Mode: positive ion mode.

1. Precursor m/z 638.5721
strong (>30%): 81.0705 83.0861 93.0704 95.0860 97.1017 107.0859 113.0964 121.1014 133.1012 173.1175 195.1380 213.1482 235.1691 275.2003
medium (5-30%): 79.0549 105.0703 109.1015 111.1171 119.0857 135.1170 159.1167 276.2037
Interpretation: Ion C39H76NO5+; neutral C39H72O5, RDBE 4; structure open. Eluted at 7.4 min.
Peaks:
275.2003 C18H27O2+
235.1691 C15H23O2+
213.1482 C12H21O3+
195.1380 C12H19O2+
173.1175 C9H17O3+
159.1167 C12H15+
135.1170 C10H15+
133.1012 C10H13+
121.1014 C9H13+
119.0857 C9H11+
113.0964 C7H13O+
111.1171 C8H15+
109.1015 C8H13+
107.0859 C8H11+
105.0703 C8H9+
97.1017 C7H13+
95.0860 C7H11+
93.0704 C7H9+
83.0861 C6H11+
81.0705 C6H9+
79.0549 C6H7+

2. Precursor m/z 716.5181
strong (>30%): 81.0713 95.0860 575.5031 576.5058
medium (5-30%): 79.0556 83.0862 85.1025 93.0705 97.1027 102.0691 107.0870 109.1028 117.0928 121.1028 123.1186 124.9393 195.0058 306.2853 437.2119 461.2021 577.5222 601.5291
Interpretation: Ion C39H75NO8P+, likely [M+H]+ of C39H74NO8P; structure open. Class: Glycerophospholipids. (p = 0.95). Eluted at 7.6 min.
Peaks:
577.5222 C37H69O4+
575.5031 C37H67O4+
195.0058 C5H8O6P+
95.0860 C7H11+
93.0705 C7H9+
83.0862 C6H11+

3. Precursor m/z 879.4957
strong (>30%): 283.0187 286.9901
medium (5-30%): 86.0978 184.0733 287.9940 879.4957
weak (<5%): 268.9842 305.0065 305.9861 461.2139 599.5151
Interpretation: No confident match or formula. Eluted at 7.8 min.

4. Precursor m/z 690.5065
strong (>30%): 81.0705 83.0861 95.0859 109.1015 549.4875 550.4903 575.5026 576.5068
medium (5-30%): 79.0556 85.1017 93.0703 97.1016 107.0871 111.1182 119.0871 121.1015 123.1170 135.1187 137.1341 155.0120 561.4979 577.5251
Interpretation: PE 32:1, C37H72NO8P, [M+H]+; phosphatidylethanolamine by its class-specific fragments. Eluted at 7.7 min.
Peaks:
549.4875 C35H65O4+
123.1170 C9H15+
121.1015 C9H13+
109.1015 C8H13+
97.1016 C7H13+
95.0859 C7H11+
93.0703 C7H9+
85.1017 C6H13+
83.0861 C6H11+
81.0705 C6H9+

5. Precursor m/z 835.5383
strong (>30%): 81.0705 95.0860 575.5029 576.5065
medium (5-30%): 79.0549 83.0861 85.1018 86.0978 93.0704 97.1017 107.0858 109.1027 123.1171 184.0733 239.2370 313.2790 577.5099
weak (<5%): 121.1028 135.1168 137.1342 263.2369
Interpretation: Ion C43H80O13P+, likely [M+H]+ of C43H79O13P; structure open. Class: Glycerophospholipids. (p = 0.96). Eluted at 7.8 min.
Peaks:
575.5029 C37H67O4+
263.2369 C18H31O+
239.2370 C16H31O+
184.0733 C9H12O4+•
135.1168 C10H15+
123.1171 C9H15+
107.0858 C8H11+
97.1017 C7H13+
95.0860 C7H11+
93.0704 C7H9+
85.1018 C6H13+
83.0861 C6H11+
81.0705 C6H9+
79.0549 C6H7+

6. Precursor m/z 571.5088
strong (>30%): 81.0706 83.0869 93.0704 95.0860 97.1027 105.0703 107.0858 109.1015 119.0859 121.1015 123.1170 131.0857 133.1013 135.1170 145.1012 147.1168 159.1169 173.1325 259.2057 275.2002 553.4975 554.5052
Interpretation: Level 4: C38H66O3 | [M+H]+. Eluted at 7.0 min.
Peaks:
554.5052 C38H66O2+•
553.4975 C38H65O2+ (H2O lost)
275.2002 C18H27O2+
259.2057 C18H27O+
173.1325 C13H17+
159.1169 C12H15+
147.1168 C11H15+
145.1012 C11H13+
135.1170 C10H15+
133.1013 C10H13+
131.0857 C10H11+
123.1170 C9H15+
121.1015 C9H13+
119.0859 C9H11+
109.1015 C8H13+
107.0858 C8H11+
105.0703 C8H9+
95.0860 C7H11+
93.0704 C7H9+
81.0706 C6H9+

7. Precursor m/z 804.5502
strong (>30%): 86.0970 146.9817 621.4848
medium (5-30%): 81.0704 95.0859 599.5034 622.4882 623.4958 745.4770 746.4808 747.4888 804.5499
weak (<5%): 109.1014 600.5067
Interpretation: The ion is C44H80NNaO8P+. Class: Glycerophospholipids. (p = 1.00). Eluted at 7.7 min.
Peaks:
804.5499 C44H80NNaO8P+ (precursor)
745.4770 C41H71NaO8P+ (C3H9N lost)
146.9817 C2H5NaO4P+
109.1014 C8H13+
95.0859 C7H11+
86.0970 C5H12N+
81.0704 C6H9+

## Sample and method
Species: Zea mays
Instrument: Q-Exactive
Method: Q-Exactive LC-MS/MS
Health: infected
Title: 3D-Maize I
Repository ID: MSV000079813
